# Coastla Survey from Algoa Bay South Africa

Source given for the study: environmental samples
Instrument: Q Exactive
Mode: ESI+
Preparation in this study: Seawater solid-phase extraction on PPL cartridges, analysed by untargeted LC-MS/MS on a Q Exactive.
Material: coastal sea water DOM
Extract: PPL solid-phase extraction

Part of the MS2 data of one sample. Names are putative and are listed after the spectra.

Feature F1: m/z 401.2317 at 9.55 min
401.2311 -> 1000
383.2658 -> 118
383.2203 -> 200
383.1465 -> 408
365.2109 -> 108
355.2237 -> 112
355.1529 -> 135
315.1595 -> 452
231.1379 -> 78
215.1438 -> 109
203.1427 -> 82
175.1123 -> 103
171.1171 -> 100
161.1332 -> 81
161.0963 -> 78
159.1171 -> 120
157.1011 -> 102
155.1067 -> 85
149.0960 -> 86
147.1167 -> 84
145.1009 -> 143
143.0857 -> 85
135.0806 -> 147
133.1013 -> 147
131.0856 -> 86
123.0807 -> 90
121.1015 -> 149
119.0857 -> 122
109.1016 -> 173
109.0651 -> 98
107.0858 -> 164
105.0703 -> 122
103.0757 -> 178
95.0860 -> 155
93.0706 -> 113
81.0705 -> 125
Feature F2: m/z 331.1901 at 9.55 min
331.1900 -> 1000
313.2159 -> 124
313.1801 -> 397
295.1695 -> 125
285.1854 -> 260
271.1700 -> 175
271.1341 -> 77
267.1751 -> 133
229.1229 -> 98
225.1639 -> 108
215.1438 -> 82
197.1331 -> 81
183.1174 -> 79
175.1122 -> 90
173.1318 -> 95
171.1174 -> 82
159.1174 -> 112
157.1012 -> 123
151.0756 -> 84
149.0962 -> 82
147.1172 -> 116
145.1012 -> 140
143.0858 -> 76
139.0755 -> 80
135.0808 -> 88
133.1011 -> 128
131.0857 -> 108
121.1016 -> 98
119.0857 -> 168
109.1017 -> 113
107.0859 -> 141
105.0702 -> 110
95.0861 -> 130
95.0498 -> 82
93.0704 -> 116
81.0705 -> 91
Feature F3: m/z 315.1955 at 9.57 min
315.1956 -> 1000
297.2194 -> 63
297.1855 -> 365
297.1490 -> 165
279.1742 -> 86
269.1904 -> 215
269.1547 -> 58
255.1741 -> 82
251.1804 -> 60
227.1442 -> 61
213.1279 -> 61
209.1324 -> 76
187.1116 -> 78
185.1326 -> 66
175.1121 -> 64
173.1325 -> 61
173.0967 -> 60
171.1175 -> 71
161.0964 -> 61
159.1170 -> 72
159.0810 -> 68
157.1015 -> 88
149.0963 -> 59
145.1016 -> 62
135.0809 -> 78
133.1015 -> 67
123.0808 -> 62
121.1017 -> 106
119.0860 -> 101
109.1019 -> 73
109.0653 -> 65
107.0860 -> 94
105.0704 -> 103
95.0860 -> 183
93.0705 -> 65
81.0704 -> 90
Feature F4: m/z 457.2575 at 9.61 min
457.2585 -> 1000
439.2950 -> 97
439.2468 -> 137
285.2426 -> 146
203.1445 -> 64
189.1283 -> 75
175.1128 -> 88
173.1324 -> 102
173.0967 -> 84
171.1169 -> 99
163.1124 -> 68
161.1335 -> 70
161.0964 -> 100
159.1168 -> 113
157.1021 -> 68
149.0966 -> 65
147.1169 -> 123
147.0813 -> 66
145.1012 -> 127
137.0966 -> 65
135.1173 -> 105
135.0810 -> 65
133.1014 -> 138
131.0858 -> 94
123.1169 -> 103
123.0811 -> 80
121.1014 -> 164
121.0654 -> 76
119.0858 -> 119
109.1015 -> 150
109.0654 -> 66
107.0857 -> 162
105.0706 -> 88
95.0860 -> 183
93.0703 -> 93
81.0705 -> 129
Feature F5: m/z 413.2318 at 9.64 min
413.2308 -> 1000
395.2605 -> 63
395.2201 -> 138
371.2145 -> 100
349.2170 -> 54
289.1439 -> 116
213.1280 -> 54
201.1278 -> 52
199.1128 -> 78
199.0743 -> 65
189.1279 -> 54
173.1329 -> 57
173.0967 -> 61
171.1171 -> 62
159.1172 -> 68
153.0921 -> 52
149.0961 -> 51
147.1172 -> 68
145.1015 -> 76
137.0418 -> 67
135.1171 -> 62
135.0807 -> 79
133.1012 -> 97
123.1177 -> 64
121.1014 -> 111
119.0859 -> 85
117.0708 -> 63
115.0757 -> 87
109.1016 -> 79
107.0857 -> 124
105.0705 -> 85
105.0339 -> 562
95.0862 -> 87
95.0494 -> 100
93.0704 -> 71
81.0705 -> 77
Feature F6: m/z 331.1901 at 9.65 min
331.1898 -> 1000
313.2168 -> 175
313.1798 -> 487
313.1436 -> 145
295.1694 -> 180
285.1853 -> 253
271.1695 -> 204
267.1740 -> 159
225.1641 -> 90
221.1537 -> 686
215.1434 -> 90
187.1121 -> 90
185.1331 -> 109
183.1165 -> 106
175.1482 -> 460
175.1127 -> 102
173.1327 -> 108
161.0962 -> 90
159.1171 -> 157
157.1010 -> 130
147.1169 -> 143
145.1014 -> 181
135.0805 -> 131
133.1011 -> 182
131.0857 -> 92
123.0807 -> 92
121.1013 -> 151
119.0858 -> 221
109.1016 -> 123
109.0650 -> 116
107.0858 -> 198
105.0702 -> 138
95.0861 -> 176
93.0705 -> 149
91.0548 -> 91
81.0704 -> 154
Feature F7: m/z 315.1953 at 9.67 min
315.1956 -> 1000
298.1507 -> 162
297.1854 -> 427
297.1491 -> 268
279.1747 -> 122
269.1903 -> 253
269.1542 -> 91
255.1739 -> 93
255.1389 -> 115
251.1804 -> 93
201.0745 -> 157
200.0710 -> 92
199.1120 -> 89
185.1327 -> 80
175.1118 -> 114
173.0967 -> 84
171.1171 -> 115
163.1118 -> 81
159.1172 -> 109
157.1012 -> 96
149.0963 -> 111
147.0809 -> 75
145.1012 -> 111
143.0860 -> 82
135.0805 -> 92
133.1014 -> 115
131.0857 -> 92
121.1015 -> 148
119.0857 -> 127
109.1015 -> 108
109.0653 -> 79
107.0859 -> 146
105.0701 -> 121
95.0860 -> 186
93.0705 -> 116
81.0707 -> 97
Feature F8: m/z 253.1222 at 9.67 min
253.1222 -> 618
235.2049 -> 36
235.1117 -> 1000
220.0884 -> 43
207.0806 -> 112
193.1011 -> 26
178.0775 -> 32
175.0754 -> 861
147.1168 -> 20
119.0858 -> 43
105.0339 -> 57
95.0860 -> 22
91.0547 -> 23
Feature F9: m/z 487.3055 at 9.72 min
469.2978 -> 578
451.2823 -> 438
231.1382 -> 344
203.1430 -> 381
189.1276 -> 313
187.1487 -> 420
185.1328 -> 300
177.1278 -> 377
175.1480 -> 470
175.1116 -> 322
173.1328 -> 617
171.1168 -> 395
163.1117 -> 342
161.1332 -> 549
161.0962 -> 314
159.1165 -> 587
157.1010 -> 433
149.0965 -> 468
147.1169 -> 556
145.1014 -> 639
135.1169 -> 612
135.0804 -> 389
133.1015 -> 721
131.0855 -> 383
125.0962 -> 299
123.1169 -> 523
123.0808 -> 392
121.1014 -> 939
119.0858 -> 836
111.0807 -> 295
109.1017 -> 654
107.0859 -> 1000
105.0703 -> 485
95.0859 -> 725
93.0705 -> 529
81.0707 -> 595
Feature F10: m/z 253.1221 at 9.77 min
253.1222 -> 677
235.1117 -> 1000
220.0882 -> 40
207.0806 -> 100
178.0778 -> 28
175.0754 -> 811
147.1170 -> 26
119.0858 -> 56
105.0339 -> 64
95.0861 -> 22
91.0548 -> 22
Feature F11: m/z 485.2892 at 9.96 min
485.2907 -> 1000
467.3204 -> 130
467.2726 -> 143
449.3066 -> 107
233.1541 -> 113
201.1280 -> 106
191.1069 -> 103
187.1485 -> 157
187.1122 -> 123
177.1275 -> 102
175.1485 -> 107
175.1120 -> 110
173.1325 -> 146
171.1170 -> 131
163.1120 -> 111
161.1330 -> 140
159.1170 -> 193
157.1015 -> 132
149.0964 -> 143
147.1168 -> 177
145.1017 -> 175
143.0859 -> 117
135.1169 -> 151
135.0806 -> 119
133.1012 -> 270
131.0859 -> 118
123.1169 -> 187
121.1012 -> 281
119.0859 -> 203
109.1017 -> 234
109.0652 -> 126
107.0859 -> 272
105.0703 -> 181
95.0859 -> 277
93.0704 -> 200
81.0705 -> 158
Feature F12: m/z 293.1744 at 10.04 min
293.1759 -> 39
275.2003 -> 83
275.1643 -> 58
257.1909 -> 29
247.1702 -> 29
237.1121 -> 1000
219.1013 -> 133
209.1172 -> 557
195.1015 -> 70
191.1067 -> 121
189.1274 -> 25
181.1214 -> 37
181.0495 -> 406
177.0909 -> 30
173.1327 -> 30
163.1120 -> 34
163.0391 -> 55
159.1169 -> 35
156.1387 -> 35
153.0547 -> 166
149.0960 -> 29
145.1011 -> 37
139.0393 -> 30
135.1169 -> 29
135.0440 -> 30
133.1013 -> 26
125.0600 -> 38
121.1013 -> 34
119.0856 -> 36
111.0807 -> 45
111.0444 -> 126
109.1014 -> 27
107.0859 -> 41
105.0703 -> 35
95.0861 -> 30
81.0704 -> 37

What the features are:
F1 (401.2317): The ion is C24H33O5+.
Annotated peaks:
- 81.0705 C6H9+
- 93.0706 C7H9+
- 95.0860 C7H11+
- 103.0757 C5H11O2+
- 105.0703 C8H9+
- 107.0858 C8H11+
- 109.0651 C7H9O+
- 109.1016 C8H13+
- 119.0857 C9H11+
- 123.0807 C8H11O+
- 131.0856 C10H11+
- 143.0857 C11H11+
- 147.1167 C11H15+
- 149.0960 C10H13O+
- 155.1067 C9H15O2+
- 157.1011 C12H13+
- 161.0963 C11H13O+
- 161.1332 C12H17+
- 171.1171 C13H15+
- 175.1123 C12H15O+
- 203.1427 C14H19O+
- 215.1438 C15H19O+
- 231.1379 C15H19O2+
- 315.1595 C19H23O4+ (C5H10O lost)
- 365.2109 C24H29O3+ (2 H2O lost)
- 401.2311 C24H33O5+ (precursor)
F2 (331.1901): The ion is C20H27O4+.
Annotated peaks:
- 81.0705 C6H9+
- 93.0704 C7H9+
- 95.0498 C6H7O+
- 95.0861 C7H11+
- 105.0702 C8H9+
- 107.0859 C8H11+
- 109.1017 C8H13+
- 119.0857 C9H11+
- 131.0857 C10H11+
- 139.0755 C8H11O2+
- 143.0858 C11H11+
- 147.1172 C11H15+
- 149.0962 C10H13O+
- 151.0756 C9H11O2+
- 157.1012 C12H13+
- 171.1174 C13H15+
- 175.1122 C12H15O+
- 183.1174 C14H15+
- 197.1331 C15H17+
- 215.1438 C15H19O+
- 225.1639 C17H21+
- 229.1229 C15H17O2+
- 267.1751 C19H23O+ (CH2O2 + H2O lost)
- 271.1341 C17H19O3+ (C3H8O lost)
- 271.1700 C18H23O2+ (C2H4O2 lost)
- 285.1854 C19H25O2+ (CH2O2 lost)
- 295.1695 C20H23O2+ (2 H2O lost)
- 313.1801 C20H25O3+ (H2O lost)
- 331.1900 C20H27O4+ (precursor)
F3 (315.1955): The ion is C20H27O3+.
Annotated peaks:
- 81.0704 C6H9+
- 93.0705 C7H9+
- 95.0860 C7H11+
- 105.0704 C8H9+
- 107.0860 C8H11+
- 109.0653 C7H9O+
- 109.1019 C8H13+
- 119.0860 C9H11+
- 123.0808 C8H11O+
- 149.0963 C10H13O+
- 157.1015 C12H13+
- 159.0810 C11H11O+
- 161.0964 C11H13O+
- 171.1175 C13H15+
- 173.0967 C12H13O+
- 173.1325 C13H17+
- 175.1121 C12H15O+
- 185.1326 C14H17+
- 187.1116 C13H15O+
- 209.1324 C16H17+
- 213.1279 C15H17O+
- 227.1442 C16H19O+ (C4H8O2 lost)
- 251.1804 C19H23+ (CH2O2 + H2O lost)
- 255.1741 C18H23O+ (C2H4O2 lost)
- 269.1547 C18H21O2+ (C2H6O lost)
- 269.1904 C19H25O+ (CH2O2 lost)
- 279.1742 C20H23O+ (2 H2O lost)
- 297.1855 C20H25O2+ (H2O lost)
- 315.1956 C20H27O3+ (precursor)
F4 (457.2575): Tentative composition C27H37O6+.
Annotated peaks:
- 81.0705 C6H9+
- 93.0703 C7H9+
- 95.0860 C7H11+
- 105.0706 C8H9+
- 107.0857 C8H11+
- 109.0654 C7H9O+
- 109.1015 C8H13+
- 119.0858 C9H11+
- 121.0654 C8H9O+
- 123.0811 C8H11O+
- 123.1169 C9H15+
- 131.0858 C10H11+
- 135.1173 C10H15+
- 137.0966 C9H13O+
- 147.0813 C10H11O+
- 147.1169 C11H15+
- 149.0966 C10H13O+
- 157.1021 C12H13+
- 161.0964 C11H13O+
- 161.1335 C12H17+
- 163.1124 C11H15O+
- 171.1169 C13H15+
- 173.0967 C12H13O+
- 173.1324 C13H17+
- 175.1128 C12H15O+
- 189.1283 C13H17O+
- 203.1445 C14H19O+
- 457.2585 C27H37O6+ (precursor)
F5 (413.2318): The ion is C25H33O5+.
Annotated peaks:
- 81.0705 C6H9+
- 93.0704 C7H9+
- 95.0494 C6H7O+
- 95.0862 C7H11+
- 105.0339 C7H5O+
- 105.0705 C8H9+
- 107.0857 C8H11+
- 109.1016 C8H13+
- 115.0757 C6H11O2+
- 117.0708 C9H9+
- 119.0859 C9H11+
- 123.1177 C9H15+
- 135.1171 C10H15+
- 147.1172 C11H15+
- 149.0961 C10H13O+
- 153.0921 C9H13O2+
- 171.1171 C13H15+
- 173.0967 C12H13O+
- 173.1329 C13H17+
- 189.1279 C13H17O+
- 199.1128 C14H15O+
- 201.1278 C14H17O+
- 213.1280 C15H17O+
- 289.1439 C17H21O4+
- 349.2170 C24H29O2+ (CH2O2 + H2O lost)
- 413.2308 C25H33O5+ (precursor)
F6 (331.1901): The ion is C20H27O4+.
Annotated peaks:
- 81.0704 C6H9+
- 91.0548 C7H7+
- 93.0705 C7H9+
- 95.0861 C7H11+
- 105.0702 C8H9+
- 107.0858 C8H11+
- 109.0650 C7H9O+
- 109.1016 C8H13+
- 119.0858 C9H11+
- 123.0807 C8H11O+
- 131.0857 C10H11+
- 147.1169 C11H15+
- 157.1010 C12H13+
- 161.0962 C11H13O+
- 173.1327 C13H17+
- 175.1127 C12H15O+
- 175.1482 C13H19+
- 183.1165 C14H15+
- 185.1331 C14H17+
- 187.1121 C13H15O+
- 215.1434 C15H19O+
- 221.1537 C14H21O2+
- 225.1641 C17H21+
- 267.1740 C19H23O+ (CH2O2 + H2O lost)
- 271.1695 C18H23O2+ (C2H4O2 lost)
- 285.1853 C19H25O2+ (CH2O2 lost)
- 295.1694 C20H23O2+ (2 H2O lost)
- 313.1798 C20H25O3+ (H2O lost)
- 331.1898 C20H27O4+ (precursor)
F7 (315.1953): The ion is C20H27O3+.
Annotated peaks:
- 81.0707 C6H9+
- 93.0705 C7H9+
- 95.0860 C7H11+
- 105.0701 C8H9+
- 107.0859 C8H11+
- 109.0653 C7H9O+
- 109.1015 C8H13+
- 119.0857 C9H11+
- 131.0857 C10H11+
- 143.0860 C11H11+
- 147.0809 C10H11O+
- 149.0963 C10H13O+
- 157.1012 C12H13+
- 163.1118 C11H15O+
- 171.1171 C13H15+
- 173.0967 C12H13O+
- 175.1118 C12H15O+
- 185.1327 C14H17+
- 199.1120 C14H15O+
- 251.1804 C19H23+ (CH2O2 + H2O lost)
- 255.1389 C17H19O2+ (C3H8O lost)
- 269.1542 C18H21O2+ (C2H6O lost)
- 269.1903 C19H25O+ (CH2O2 lost)
- 279.1747 C20H23O+ (2 H2O lost)
- 297.1854 C20H25O2+ (H2O lost)
- 315.1956 C20H27O3+ (precursor)
F8 (253.1222): C17H17O2+; most likely C17H16O2 as [M+H]+. No structure assigned.
Annotated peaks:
- 105.0339 C7H5O+
- 119.0858 C9H11+
- 175.0754 C11H11O2+ (C6H6 lost)
- 207.0806 C15H11O+ (C2H6O lost)
- 235.1117 C17H15O+ (H2O lost)
- 253.1222 C17H17O2+ (precursor)
F9 (487.3055): Tentative composition C29H43O6+.
Annotated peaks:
- 81.0707 C6H9+
- 93.0705 C7H9+
- 95.0859 C7H11+
- 105.0703 C8H9+
- 107.0859 C8H11+
- 109.1017 C8H13+
- 111.0807 C7H11O+
- 119.0858 C9H11+
- 123.0808 C8H11O+
- 123.1169 C9H15+
- 125.0962 C8H13O+
- 131.0855 C10H11+
- 135.1169 C10H15+
- 147.1169 C11H15+
- 149.0965 C10H13O+
- 157.1010 C12H13+
- 161.0962 C11H13O+
- 161.1332 C12H17+
- 163.1117 C11H15O+
- 171.1168 C13H15+
- 173.1328 C13H17+
- 175.1116 C12H15O+
- 175.1480 C13H19+
- 177.1278 C12H17O+
- 185.1328 C14H17+
- 187.1487 C14H19+
- 189.1276 C13H17O+
- 203.1430 C14H19O+
- 231.1382 C15H19O2+
F10 (253.1221): C17H17O2+; most likely C17H16O2 as [M+H]+. No structure assigned.
Annotated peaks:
- 105.0339 C7H5O+
- 119.0858 C9H11+
- 175.0754 C11H11O2+ (C6H6 lost)
- 207.0806 C15H11O+ (C2H6O lost)
- 235.1117 C17H15O+ (H2O lost)
- 253.1222 C17H17O2+ (precursor)
F11 (485.2892): The ion is C29H41O6+.
Annotated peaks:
- 81.0705 C6H9+
- 93.0704 C7H9+
- 95.0859 C7H11+
- 105.0703 C8H9+
- 107.0859 C8H11+
- 109.0652 C7H9O+
- 109.1017 C8H13+
- 119.0859 C9H11+
- 123.1169 C9H15+
- 131.0859 C10H11+
- 135.1169 C10H15+
- 143.0859 C11H11+
- 147.1168 C11H15+
- 149.0964 C10H13O+
- 157.1015 C12H13+
- 161.1330 C12H17+
- 163.1120 C11H15O+
- 171.1170 C13H15+
- 173.1325 C13H17+
- 175.1120 C12H15O+
- 175.1485 C13H19+
- 177.1275 C12H17O+
- 187.1122 C13H15O+
- 187.1485 C14H19+
- 191.1069 C12H15O2+
- 201.1280 C14H17O+
- 233.1541 C15H21O2+
- 485.2907 C29H41O6+ (precursor)
F12 (293.1744): C17H25O4+; most likely C17H24O4 as [M+H]+. No structure assigned.
Annotated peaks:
- 107.0859 C8H11+
- 111.0444 C6H7O2+
- 111.0807 C7H11O+
- 153.0547 C8H9O3+
- 163.0391 C9H7O3+
- 181.0495 C9H9O4+
- 191.1067 C12H15O2+
- 195.1015 C11H15O3+ (C6H10O lost)
- 209.1172 C12H17O3+ (C5H8O lost)
- 219.1013 C13H15O3+ (C4H10O lost)
- 237.1121 C13H17O4+ (C4H8 lost)
- 275.1643 C17H23O3+ (H2O lost)
- 293.1759 C17H25O4+ (precursor)
